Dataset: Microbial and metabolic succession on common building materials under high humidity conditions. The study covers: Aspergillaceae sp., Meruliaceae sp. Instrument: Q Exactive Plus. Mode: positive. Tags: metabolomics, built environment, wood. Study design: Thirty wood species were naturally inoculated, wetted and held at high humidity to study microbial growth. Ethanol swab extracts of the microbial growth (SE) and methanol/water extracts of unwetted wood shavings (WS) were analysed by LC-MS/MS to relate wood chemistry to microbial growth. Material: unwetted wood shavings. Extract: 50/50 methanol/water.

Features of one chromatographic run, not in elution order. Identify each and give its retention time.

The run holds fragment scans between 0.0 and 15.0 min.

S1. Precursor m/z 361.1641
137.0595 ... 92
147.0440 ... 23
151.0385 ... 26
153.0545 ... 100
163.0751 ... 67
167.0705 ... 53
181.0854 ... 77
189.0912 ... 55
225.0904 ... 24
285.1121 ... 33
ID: Composition C20H25O6+; not identified further. Estimated probability 1.00. tR 9.5 min.
Peak assignments: 137.0595 C8H9O2+; 147.0440 C9H7O2+; 151.0385 C8H7O3+; 153.0545 C8H9O3+; 163.0751 C10H11O2+; 167.0705 C9H11O3+; 181.0854 C10H13O3+; 189.0912 C12H13O2+; 225.0904 C15H13O2+; 285.1121 C17H17O4+ (loss of C3H8O2)

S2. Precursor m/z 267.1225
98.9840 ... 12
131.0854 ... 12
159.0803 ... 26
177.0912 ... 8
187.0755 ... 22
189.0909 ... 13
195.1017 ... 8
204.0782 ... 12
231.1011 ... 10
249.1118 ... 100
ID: Likely formula C14H18O5 ([M+H]+, ion C14H19O5+). Estimated probability 0.92. tR 8.7 min.
Peak assignments: 131.0854 C10H11+; 159.0803 C11H11O+; 177.0912 C11H13O2+ (loss of C3H6O3); 187.0755 C12H11O2+ (loss of C2H8O3); 189.0909 C12H13O2+ (loss of C2H6O3); 195.1017 C11H15O3+ (loss of C3H4O2); 204.0782 C12H12O3+•; 231.1011 C14H15O3+ (loss of 2 H2O); 249.1118 C14H17O4+ (loss of H2O)

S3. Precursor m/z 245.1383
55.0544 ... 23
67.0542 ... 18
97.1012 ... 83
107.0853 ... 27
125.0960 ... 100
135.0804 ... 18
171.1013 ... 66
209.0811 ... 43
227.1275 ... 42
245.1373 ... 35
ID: Composition C12H21O5+; not identified further. Estimated probability 1.00. tR 9.1 min.
Peak assignments: 55.0544 C4H7+; 67.0542 C5H7+; 97.1012 C7H13+; 107.0853 C8H11+; 125.0960 C8H13O+; 135.0804 C9H11O+; 171.1013 C9H15O3+ (loss of C3H6O2); 227.1275 C12H19O4+ (loss of H2O); 245.1373 precursor

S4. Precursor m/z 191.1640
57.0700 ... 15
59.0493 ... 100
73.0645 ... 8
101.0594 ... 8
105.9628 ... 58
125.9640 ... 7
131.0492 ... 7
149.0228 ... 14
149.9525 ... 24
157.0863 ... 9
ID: Likely formula C10H22O3 ([M+H]+, ion C10H23O3+). Class: Organooxygen compounds. Estimated probability 0.91. tR 8.7 min.
Chance of each structure for C10H22O3 [M+H]+: 1-(1-butoxypropan-2-yloxy)propan-2-ol, CCCCOCC(C)OCC(C)O (0.20); 2-(2-butoxypropoxy)propan-1-ol, CCCCOC(C)COC(C)CO (0.04); none of these (0.76)
Peak assignments: 57.0700 C4H9+; 59.0493 C3H7O+; 73.0645 C4H9O+; 101.0594 C5H9O2+ (loss of C5H14O)

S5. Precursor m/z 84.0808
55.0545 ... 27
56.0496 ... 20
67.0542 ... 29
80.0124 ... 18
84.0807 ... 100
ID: Likely formula C5H9N ([M+H]+, ion C5H10N+). Estimated probability 0.90. tR 8.8 min.
Chance of each structure for C5H9N [M+H]+: 1,2,3,6-Tetrahydropyridine, C1=CCNCC1 (0.35); Tetrahydropyridine, C1=CNCCC1 (0.10); (2-methylcyclopropyl)methanimine, CC1CC1C=N (0.09); none of these (0.46)
Peak assignments: 55.0545 C4H7+ (loss of CH3N); 56.0496 C3H6N+ (loss of C2H4); 67.0542 C5H7+ (loss of NH3); 84.0807 precursor

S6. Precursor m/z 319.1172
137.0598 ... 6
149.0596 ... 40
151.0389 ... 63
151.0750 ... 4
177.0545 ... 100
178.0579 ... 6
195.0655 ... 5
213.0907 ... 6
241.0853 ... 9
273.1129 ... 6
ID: Likely formula C17H18O6 ([M+H]+, ion C17H19O6+). Estimated probability 0.99. tR 9.1 min.
Chance of each structure for C17H18O6 [M+H]+: COc1cc(C(=O)C(CO)c2ccc(O)c(OC)c2)ccc1O (0.41); Erone, COc1cc(C(=O)C(CO)Oc2ccccc2OC)ccc1O (0.18); COc1ccc(C(=O)C(O)Cc2ccc(O)c(OC)c2)c(O)c1 (0.07); COc1ccc(O)c(C(=O)C(CO)c2ccc(OC)c(O)c2)c1 (0.04); none of these (0.30)
Peak assignments: 137.0598 C8H9O2+; 149.0596 C9H9O2+; 151.0389 C8H7O3+; 177.0545 C10H9O3+; 195.0655 C10H11O4+; 213.0907 C14H13O2+; 241.0853 C15H13O3+ (loss of C2H6O3); 273.1129 C16H17O4+ (loss of CH2O2)

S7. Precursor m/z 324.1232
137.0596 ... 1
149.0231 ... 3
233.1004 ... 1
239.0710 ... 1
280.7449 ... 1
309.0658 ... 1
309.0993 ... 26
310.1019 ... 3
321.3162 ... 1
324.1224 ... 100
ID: Composition C19H18NO4+; not identified further. Estimated probability 1.00. tR 8.8 min.
Peak assignments: 149.0231 C8H5O3+; 309.0993 C18H15NO4+•; 324.1224 precursor

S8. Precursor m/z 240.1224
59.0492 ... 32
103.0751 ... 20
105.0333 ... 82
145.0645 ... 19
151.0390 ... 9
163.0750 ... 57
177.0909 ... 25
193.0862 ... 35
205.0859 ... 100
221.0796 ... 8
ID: Likely formula C12H14O4 ([M+NH4]+, ion C12H18NO4+). Estimated probability 0.99. tR 9.1 min.
Peak assignments: 59.0492 C3H7O+; 103.0751 C5H11O2+; 105.0333 C7H5O+; 145.0645 C10H9O+ (loss of C2H9NO3); 151.0390 C8H7O3+ (loss of C4H11NO); 163.0750 C10H11O2+ (loss of C2H7NO2); 177.0909 C11H13O2+ (loss of CH5NO2); 193.0862 C11H13O3+ (loss of CH5NO); 205.0859 C12H13O3+ (loss of H2O + NH3)

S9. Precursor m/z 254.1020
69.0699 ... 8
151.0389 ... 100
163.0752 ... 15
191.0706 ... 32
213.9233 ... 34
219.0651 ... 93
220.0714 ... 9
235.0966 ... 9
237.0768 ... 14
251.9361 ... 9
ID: Composition C12H16NO5+; not identified further. Estimated probability 0.99. tR 9.0 min.
Peak assignments: 69.0699 C5H9+; 151.0389 C8H7O3+; 163.0752 C10H11O2+ (loss of C2H5NO3); 191.0706 C11H11O3+ (loss of CH5NO2); 219.0651 C12H11O4+ (loss of H2O + NH3); 237.0768 C12H13O5+ (loss of NH3)

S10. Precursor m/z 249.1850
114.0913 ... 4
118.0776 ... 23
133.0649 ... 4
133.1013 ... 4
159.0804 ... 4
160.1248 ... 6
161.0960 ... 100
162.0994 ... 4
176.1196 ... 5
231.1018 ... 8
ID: Composition C16H25O2+; not identified further. Possibly formed in the source. Estimated probability 0.98. tR 8.8 min.
Peak assignments: 118.0776 C9H10+•; 133.1013 C10H13+; 161.0960 C11H13O+ (loss of C5H12O)

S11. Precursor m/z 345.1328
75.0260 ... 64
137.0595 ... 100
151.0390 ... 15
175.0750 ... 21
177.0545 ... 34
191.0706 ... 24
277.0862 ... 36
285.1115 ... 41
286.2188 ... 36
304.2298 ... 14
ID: Composition C19H21O6+; not identified further. Estimated probability 0.99. tR 8.9 min.
Peak assignments: 137.0595 C8H9O2+; 151.0390 C8H7O3+; 175.0750 C11H11O2+; 177.0545 C10H9O3+; 191.0706 C11H11O3+; 277.0862 C18H13O3+ (loss of CH8O3); 285.1115 C17H17O4+ (loss of C2H4O2)

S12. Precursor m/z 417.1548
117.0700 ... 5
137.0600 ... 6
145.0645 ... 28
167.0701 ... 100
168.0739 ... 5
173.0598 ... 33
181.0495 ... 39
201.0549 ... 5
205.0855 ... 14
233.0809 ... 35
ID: Composition C22H25O8+; not identified further. Estimated probability 0.99. tR 9.3 min.
Chance of each structure for C22H26O9 [M+H-H2O]+: Ciwujiatone, COc1cc(C(=O)C2COC(c3cc(OC)c(O)c(OC)c3)C2CO)cc(OC)c1O (0.34); none of these (0.66)
Peak assignments: 117.0700 C9H9+; 137.0600 C8H9O2+; 145.0645 C10H9O+; 167.0701 C9H11O3+; 173.0598 C11H9O2+; 181.0495 C9H9O4+; 201.0549 C12H9O3+; 205.0855 C12H13O3+; 233.0809 C13H13O4+

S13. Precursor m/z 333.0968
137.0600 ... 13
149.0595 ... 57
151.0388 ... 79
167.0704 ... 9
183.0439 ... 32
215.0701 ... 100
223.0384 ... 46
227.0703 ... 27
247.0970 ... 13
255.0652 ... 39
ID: Likely formula C17H16O7 ([M+H]+, ion C17H17O7+). Estimated probability 0.92. tR 9.3 min.
Peak assignments: 137.0600 C8H9O2+; 149.0595 C9H9O2+; 151.0388 C8H7O3+; 167.0704 C9H11O3+; 183.0439 C12H7O2+; 215.0701 C13H11O3+; 227.0703 C14H11O3+; 247.0970 C14H15O4+ (loss of C3H2O3); 255.0652 C15H11O4+ (loss of C2H6O3)

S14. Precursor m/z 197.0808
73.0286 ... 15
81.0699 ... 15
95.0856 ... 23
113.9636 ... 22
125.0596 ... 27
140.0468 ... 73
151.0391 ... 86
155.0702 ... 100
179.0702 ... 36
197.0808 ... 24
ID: Likely formula C10H12O4 ([M+H]+, ion C10H13O4+). Estimated probability 0.80. tR 8.8 min.
Peak assignments: 73.0286 C3H5O2+; 81.0699 C6H9+; 95.0856 C7H11+; 125.0596 C7H9O2+ (loss of C3H4O2); 140.0468 C7H8O3+•; 151.0391 C8H7O3+ (loss of C2H6O); 155.0702 C8H11O3+ (loss of C2H2O); 179.0702 C10H11O3+ (loss of H2O); 197.0808 precursor

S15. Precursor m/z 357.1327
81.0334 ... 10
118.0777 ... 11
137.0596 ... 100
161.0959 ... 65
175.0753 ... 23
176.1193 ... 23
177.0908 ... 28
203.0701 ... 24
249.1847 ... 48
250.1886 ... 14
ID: Composition C20H21O6+; not identified further. Estimated probability 0.94. tR 9.4 min.
Chance of each structure: Pluviatilol, COc1cc(C2OCC3C(c4ccc5c(c4)OCO5)OCC23)ccc1O as [M+H]+ (0.08); 6-hydroxypinoresinol, COc1cc(C2OCC3C2COC3(O)c2ccc(O)c(OC)c2)ccc1O as [M+H-H2O]+ (0.04); Balanophonin, COc1cc(C2Oc3c(OC)cc(C=CC=O)cc3C2CO)ccc1O as [M+H]+ (0.04); none of these (0.84)
Peak assignments: 81.0334 C5H5O+; 118.0777 C9H10+•; 137.0596 C8H9O2+; 161.0959 C11H13O+; 175.0753 C11H11O2+; 176.1193 C12H16O+•; 177.0908 C11H13O2+; 203.0701 C12H11O3+

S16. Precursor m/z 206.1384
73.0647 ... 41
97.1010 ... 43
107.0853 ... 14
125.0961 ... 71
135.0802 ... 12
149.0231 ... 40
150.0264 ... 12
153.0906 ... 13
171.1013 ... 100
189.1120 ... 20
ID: Likely formula C9H16O4 ([M+NH4]+, ion C9H20NO4+). Class: Fatty Acyls. Estimated probability 0.98. tR 9.4 min.
Chance of each structure for C9H16O4 [M+NH4]+: Azelaic acid, O=C(O)CCCCCCCC(=O)O (0.35); none of these (0.65)
Peak assignments: 73.0647 C4H9O+; 97.1010 C7H13+; 107.0853 C8H11+ (loss of CH9NO4); 125.0961 C8H13O+ (loss of CH7NO3); 135.0802 C9H11O+ (loss of H9NO3); 153.0906 C9H13O2+ (loss of 2 H2O + NH3); 171.1013 C9H15O3+ (loss of H2O + NH3); 189.1120 C9H17O4+ (loss of NH3)

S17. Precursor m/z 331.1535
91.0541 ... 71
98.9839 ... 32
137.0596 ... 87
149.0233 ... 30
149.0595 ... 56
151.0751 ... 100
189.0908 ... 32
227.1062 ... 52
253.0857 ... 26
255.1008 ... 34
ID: Likely formula C19H22O5 ([M+H]+, ion C19H23O5+). Estimated probability 0.93. tR 8.9 min.
Peak assignments: 91.0541 C7H7+; 137.0596 C8H9O2+; 149.0233 C8H5O3+; 149.0595 C9H9O2+; 151.0751 C9H11O2+; 189.0908 C12H13O2+; 227.1062 C15H15O2+; 253.0857 C16H13O3+ (loss of C3H10O2); 255.1008 C16H15O3+ (loss of C3H8O2)

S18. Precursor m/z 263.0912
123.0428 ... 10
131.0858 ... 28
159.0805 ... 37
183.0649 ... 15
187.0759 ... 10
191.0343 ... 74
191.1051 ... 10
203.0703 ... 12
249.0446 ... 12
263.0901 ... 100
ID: Tentative composition C14H15O5+. Estimated probability 0.71. tR 8.5 min.
Peak assignments: 131.0858 C10H11+; 159.0805 C11H11O+; 183.0649 C9H11O4+ (loss of C5H4O); 187.0759 C12H11O2+ (loss of C2H4O3); 191.0343 C10H7O4+ (loss of C4H8O); 203.0703 C12H11O3+ (loss of C2H4O2); 263.0901 precursor

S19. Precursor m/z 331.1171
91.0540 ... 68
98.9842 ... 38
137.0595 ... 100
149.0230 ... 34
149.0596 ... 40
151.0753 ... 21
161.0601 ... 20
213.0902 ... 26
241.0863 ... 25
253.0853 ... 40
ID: Likely formula C18H18O6 ([M+H]+, ion C18H19O6+). Estimated probability 0.89. tR 8.7 min.
Peak assignments: 91.0540 C7H7+; 137.0595 C8H9O2+; 149.0230 C8H5O3+; 149.0596 C9H9O2+; 151.0753 C9H11O2+; 161.0601 C10H9O2+; 213.0902 C14H13O2+; 241.0863 C15H13O3+ (loss of C3H6O3); 253.0853 C16H13O3+ (loss of C2H6O3)

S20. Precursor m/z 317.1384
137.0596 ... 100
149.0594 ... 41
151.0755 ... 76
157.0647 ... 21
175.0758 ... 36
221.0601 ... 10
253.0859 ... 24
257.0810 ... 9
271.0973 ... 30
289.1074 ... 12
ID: Likely formula C18H20O5 ([M+H]+, ion C18H21O5+). Estimated probability 0.93. tR 8.9 min.
Peak assignments: 137.0596 C8H9O2+; 149.0594 C9H9O2+; 151.0755 C9H11O2+; 157.0647 C11H9O+; 175.0758 C11H11O2+; 221.0601 C15H9O2+ (loss of C3H12O3); 253.0859 C16H13O3+ (loss of C2H8O2); 257.0810 C15H13O4+ (loss of C3H8O); 271.0973 C16H15O4+ (loss of C2H6O); 289.1074 C16H17O5+ (loss of C2H4)

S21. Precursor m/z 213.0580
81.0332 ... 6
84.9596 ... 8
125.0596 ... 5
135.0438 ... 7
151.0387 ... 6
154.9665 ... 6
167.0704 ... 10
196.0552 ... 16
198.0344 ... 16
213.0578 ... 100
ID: Likely formula C10H12O3S ([M+H]+, ion C10H13O3S+). Estimated probability 0.92. tR 8.5 min.
Chance of each structure for C10H12O3S [M+H]+: 2-methoxy-4-(2-methylsulfinylethenyl)phenol, COc1cc(C=CS(C)=O)ccc1O (0.06); COc1ccc(C=C[S+](C)[O-])cc1O (in silico) (0.05); none of these (0.89)
Peak assignments: 81.0332 C5H5O+; 125.0596 C7H9O2+ (loss of C3H4OS); 135.0438 C8H7O2+ (loss of C2H6OS); 151.0387 C8H7O3+ (loss of C2H6S); 167.0704 C9H11O3+ (loss of CH2S); 196.0552 C10H12O2S+•; 198.0344 C9H10O3S+•; 213.0578 precursor

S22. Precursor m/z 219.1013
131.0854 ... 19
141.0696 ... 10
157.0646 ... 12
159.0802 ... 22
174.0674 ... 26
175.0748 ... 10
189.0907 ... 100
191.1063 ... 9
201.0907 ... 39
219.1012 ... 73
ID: Composition C13H15O3+; not identified further. Estimated probability 1.00. tR 9.1 min.
Peak assignments: 131.0854 C10H11+ (loss of C3H4O3); 141.0696 C11H9+ (loss of C2H6O3); 157.0646 C11H9O+ (loss of C2H6O2); 159.0802 C11H11O+ (loss of C2H4O2); 174.0674 C11H10O2+•; 175.0748 C11H11O2+ (loss of C2H4O); 189.0907 C12H13O2+ (loss of CH2O); 191.1063 C12H15O2+ (loss of CO); 201.0907 C13H13O2+ (loss of H2O); 219.1012 precursor

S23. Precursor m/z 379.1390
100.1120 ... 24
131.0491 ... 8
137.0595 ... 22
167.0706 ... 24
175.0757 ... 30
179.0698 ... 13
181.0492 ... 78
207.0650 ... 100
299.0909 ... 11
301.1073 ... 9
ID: Likely formula C19H22O8 ([M+H]+, ion C19H23O8+). Estimated probability 0.91. tR 8.8 min.
Chance of each structure for C19H22O8 [M+H]+: COc1cc(C(=O)C(CO)Oc2c(OC)cccc2OC)cc(OC)c1O (0.10); COc1cc(C(=O)C(CO)c2cc(OC)c(O)c(OC)c2)cc(OC)c1O (0.09); none of these (0.81)
Peak assignments: 131.0491 C9H7O+; 137.0595 C8H9O2+; 167.0706 C9H11O3+; 175.0757 C11H11O2+; 179.0698 C10H11O3+; 181.0492 C9H9O4+; 207.0650 C11H11O4+; 299.0909 C17H15O5+ (loss of C2H8O3); 301.1073 C17H17O5+ (loss of C2H6O3)

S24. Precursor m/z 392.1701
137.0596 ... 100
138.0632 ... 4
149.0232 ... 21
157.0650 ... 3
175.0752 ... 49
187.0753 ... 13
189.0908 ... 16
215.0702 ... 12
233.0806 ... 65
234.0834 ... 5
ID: Likely formula C20H22O7 ([M+NH4]+, ion C20H26NO7+). Estimated probability 1.00. tR 9.4 min.
Chance of each structure for C20H22O7 [M+NH4]+: Nortrachelogenin, COc1cc(CC2COC(=O)C2(O)Cc2ccc(O)c(OC)c2)ccc1O (0.29); Hydroxymatairesinol, COc1cc(CC2C(=O)OCC2C(O)c2ccc(O)c(OC)c2)ccc1O (0.10); none of these (0.61)
Peak assignments: 137.0596 C8H9O2+; 149.0232 C8H5O3+; 175.0752 C11H11O2+; 187.0753 C12H11O2+; 189.0908 C12H13O2+; 215.0702 C13H11O3+; 233.0806 C13H13O4+

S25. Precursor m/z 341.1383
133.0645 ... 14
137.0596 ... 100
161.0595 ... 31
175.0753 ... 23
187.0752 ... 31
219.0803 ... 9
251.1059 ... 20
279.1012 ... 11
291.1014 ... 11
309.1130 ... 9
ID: Composition C20H21O5+; not identified further. Estimated probability 1.00. tR 8.9 min.
Peak assignments: 133.0645 C9H9O+; 137.0596 C8H9O2+; 161.0595 C10H9O2+; 175.0753 C11H11O2+; 187.0752 C12H11O2+; 219.0803 C16H11O+; 251.1059 C17H15O2+ (loss of C3H6O3); 279.1012 C18H15O3+ (loss of C2H6O2); 291.1014 C19H15O3+ (loss of CH6O2); 309.1130 C19H17O4+ (loss of CH4O)

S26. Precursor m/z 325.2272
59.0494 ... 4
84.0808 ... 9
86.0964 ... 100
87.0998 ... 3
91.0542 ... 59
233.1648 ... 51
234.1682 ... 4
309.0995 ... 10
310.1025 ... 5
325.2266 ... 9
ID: C21H29N2O, seen as [M]+. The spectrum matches Denatonium, C(C)[N+](CC)(CC(=O)Nc1c(C)cccc1C)Cc1ccccc1 (MSI level 2). A positional isomer or stereoisomer could give the same spectrum. Class: Carboxylic acids and derivatives. tR 8.9 min.
Peak assignments: 84.0808 C5H10N+; 86.0964 C5H12N+; 91.0542 C7H7+ benzyl/tropylium; 233.1648 C14H21N2O+ (loss of C7H8); 325.2266 precursor

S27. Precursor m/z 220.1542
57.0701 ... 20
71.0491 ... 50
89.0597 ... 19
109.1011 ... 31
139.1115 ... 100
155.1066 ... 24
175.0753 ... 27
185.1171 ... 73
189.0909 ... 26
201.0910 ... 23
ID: Likely formula C10H18O4 ([M+NH4]+, ion C10H22NO4+). Estimated probability 0.99. tR 8.9 min.
Peak assignments: 57.0701 C4H9+; 71.0491 C4H7O+; 89.0597 C4H9O2+; 109.1011 C8H13+; 139.1115 C9H15O+ (loss of CH7NO3); 155.1066 C9H15O2+ (loss of CH7NO2); 185.1171 C10H17O3+ (loss of H2O + NH3)

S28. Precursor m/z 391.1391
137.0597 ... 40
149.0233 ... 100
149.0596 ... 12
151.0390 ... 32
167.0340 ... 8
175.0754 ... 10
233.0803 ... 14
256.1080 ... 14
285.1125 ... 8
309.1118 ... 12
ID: Likely formula C20H22O8 ([M+H]+, ion C20H23O8+). Estimated probability 0.96. tR 9.1 min.
Peak assignments: 137.0597 C8H9O2+; 149.0233 C8H5O3+; 149.0596 C9H9O2+; 151.0390 C8H7O3+; 167.0340 C8H7O4+; 175.0754 C11H11O2+; 233.0803 C13H13O4+; 256.1080 C16H16O3+•; 285.1125 C17H17O4+; 309.1118 C19H17O4+ (loss of CH6O4)

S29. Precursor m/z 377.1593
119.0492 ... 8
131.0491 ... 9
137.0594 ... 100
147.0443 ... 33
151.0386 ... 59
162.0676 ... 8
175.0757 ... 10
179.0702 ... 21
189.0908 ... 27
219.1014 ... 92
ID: Likely formula C20H24O7 ([M+H]+, ion C20H25O7+). Estimated probability 0.96. tR 9.0 min.
Peak assignments: 119.0492 C8H7O+; 131.0491 C9H7O+; 137.0594 C8H9O2+; 147.0443 C9H7O2+; 151.0386 C8H7O3+; 175.0757 C11H11O2+; 179.0702 C10H11O3+; 189.0908 C12H13O2+; 219.1014 C13H15O3+

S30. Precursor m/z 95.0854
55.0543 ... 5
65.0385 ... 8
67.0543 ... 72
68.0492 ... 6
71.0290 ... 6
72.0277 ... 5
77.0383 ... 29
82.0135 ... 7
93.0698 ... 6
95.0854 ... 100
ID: Composition C7H11+; not identified further. Estimated probability 1.00. tR 8.5 min.
Peak assignments: 55.0543 C4H7+ (loss of C3H4); 65.0385 C5H5+ (loss of C2H6); 67.0543 C5H7+ (loss of C2H4); 95.0854 precursor
